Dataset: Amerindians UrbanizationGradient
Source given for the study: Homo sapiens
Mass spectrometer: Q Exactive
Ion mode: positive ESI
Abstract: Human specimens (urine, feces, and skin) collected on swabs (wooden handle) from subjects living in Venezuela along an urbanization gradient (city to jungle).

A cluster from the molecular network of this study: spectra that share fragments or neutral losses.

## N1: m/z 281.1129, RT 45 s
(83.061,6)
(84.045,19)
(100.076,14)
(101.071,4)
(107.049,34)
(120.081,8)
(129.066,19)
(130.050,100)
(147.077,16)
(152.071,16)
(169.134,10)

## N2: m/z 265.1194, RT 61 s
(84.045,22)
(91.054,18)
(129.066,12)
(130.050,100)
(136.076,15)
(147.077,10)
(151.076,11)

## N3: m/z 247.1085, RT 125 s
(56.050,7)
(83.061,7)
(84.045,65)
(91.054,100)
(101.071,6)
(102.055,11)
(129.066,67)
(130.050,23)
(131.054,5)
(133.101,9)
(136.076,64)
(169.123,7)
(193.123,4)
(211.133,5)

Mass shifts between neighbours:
N1 vs N2: delta m/z 15.994, +O
N2 vs N3: delta m/z 18.011, +H2O

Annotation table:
N2: Tentative: Phenylacetylglutamine (C13H16N2O4, [M+H]+), NC(=O)CCC(NC(=O)Cc1ccccc1)C(=O)O, or a close isomer. (Organic acids and derivatives / Carboxylic acids and derivatives)
N1: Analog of FA 9:4 amide of glutamine; mass difference +1.9793, +O -CH2. Formula C13H16N2O5, [M+H]+. The formula is firmer than the structure.
N3: C13H15N2O3+; most likely C13H14N2O3 as [M+H]+. No structure assigned.
